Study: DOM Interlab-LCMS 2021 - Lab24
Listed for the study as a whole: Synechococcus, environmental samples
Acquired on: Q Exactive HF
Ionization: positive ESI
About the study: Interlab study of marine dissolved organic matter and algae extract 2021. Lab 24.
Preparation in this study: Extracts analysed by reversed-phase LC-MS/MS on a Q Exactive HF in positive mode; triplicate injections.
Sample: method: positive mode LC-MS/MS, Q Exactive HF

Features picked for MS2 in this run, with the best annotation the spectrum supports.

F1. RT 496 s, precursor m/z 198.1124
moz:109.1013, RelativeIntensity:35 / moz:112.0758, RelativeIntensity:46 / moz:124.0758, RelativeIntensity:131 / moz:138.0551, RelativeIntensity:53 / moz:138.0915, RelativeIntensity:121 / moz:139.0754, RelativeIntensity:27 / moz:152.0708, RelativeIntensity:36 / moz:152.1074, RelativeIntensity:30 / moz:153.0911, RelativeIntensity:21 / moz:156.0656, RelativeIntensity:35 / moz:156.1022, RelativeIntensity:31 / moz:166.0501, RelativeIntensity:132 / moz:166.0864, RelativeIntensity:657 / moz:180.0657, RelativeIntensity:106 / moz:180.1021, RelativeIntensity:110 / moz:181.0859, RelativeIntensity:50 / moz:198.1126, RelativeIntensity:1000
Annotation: Composition C10H16NO3+; not identified further. Estimated probability 1.00.
Assigned peaks: 109.1013 C8H13+ (loss of C2H3NO3); 112.0758 C6H10NO+ (loss of C4H6O2); 124.0758 C7H10NO+ (loss of C3H6O2); 138.0551 C7H8NO2+ (loss of C3H8O); 138.0915 C8H12NO+ (loss of C2H4O2); 139.0754 C8H11O2+ (loss of C2H5NO); 152.0708 C8H10NO2+ (loss of C2H6O); 152.1074 C9H14NO+ (loss of CH2O2); 156.0656 C7H10NO3+ (loss of C3H6); 156.1022 C8H14NO2+ (loss of C2H2O); 166.0864 C9H12NO2+ (loss of CH4O); 180.1021 C10H14NO2+ (loss of H2O); 181.0859 C10H13O3+ (loss of NH3); 198.1126 C10H16NO3+ precursor

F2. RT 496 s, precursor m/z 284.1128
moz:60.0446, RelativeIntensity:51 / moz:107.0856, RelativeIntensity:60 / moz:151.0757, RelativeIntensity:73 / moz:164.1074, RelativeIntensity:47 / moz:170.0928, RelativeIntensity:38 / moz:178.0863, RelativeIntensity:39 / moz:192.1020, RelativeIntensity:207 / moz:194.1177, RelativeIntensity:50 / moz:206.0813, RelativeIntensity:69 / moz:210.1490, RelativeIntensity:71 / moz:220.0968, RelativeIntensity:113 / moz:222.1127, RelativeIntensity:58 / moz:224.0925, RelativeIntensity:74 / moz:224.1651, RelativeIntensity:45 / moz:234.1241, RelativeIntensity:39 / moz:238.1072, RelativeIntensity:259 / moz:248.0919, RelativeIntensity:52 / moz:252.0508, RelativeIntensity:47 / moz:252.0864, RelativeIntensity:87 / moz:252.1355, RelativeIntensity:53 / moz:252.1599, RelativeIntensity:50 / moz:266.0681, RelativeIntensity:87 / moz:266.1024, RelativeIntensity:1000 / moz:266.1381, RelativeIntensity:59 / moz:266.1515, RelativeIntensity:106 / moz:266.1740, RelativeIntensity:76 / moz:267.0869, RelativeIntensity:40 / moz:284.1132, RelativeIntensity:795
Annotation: C13H18NO6+; most likely C13H17NO6 as [M+H]+. No structure assigned. Estimated probability 0.86.
Assigned peaks: 60.0446 C2H6NO+; 107.0856 C8H11+; 151.0757 C9H11O2+; 164.1074 C10H14NO+; 192.1020 C11H14NO2+ (loss of C2H4O4); 194.1177 C11H16NO2+ (loss of C2H2O4); 206.0813 C11H12NO3+ (loss of C2H6O3); 220.0968 C12H14NO3+ (loss of CH2O2 + H2O); 222.1127 C12H16NO3+ (loss of CH2O3); 224.0925 C11H14NO4+ (loss of C2H4O2); 238.1072 C12H16NO4+ (loss of CH2O2); 248.0919 C13H14NO4+ (loss of 2 H2O); 252.0864 C12H14NO5+ (loss of CH4O); 266.1024 C13H16NO5+ (loss of H2O); 284.1132 C13H18NO6+ precursor

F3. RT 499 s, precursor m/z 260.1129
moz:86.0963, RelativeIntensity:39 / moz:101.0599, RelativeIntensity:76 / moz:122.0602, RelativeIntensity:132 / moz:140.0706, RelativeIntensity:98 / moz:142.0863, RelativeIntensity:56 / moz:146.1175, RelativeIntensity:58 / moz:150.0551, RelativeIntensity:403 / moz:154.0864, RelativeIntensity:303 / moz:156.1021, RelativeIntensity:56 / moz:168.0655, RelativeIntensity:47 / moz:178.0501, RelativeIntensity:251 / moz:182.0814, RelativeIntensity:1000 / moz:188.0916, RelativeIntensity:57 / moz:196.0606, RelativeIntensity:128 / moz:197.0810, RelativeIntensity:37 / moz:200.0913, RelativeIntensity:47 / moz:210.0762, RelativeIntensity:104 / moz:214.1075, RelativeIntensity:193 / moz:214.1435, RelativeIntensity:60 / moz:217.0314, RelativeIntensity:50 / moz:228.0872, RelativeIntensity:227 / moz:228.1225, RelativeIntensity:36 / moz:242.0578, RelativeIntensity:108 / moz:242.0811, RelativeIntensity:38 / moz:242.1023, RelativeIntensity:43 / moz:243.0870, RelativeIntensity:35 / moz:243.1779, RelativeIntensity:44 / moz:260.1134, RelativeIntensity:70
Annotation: C11H18NO6+; most likely C11H17NO6 as [M+H]+. No structure assigned. Class: Carboxylic acids and derivatives. Estimated probability 0.98.
Assigned peaks: 101.0599 C5H9O2+; 122.0602 C7H8NO+; 140.0706 C7H10NO2+; 142.0863 C7H12NO2+; 146.1175 C7H16NO2+; 150.0551 C8H8NO2+; 154.0864 C8H12NO2+; 156.1021 C8H14NO2+; 168.0655 C8H10NO3+ (loss of C3H8O3); 178.0501 C9H8NO3+ (loss of C2H10O3); 182.0814 C9H12NO3+ (loss of C2H6O3); 188.0916 C8H14NO4+ (loss of C3H4O2); 196.0606 C9H10NO4+ (loss of C2H8O2); 200.0913 C9H14NO4+ (loss of C2H4O2); 210.0762 C10H12NO4+ (loss of CH6O2); 214.1075 C10H16NO4+ (loss of CH2O2); 228.0872 C10H14NO5+ (loss of CH4O); 242.1023 C11H16NO5+ (loss of H2O); 260.1134 C11H18NO6+ precursor
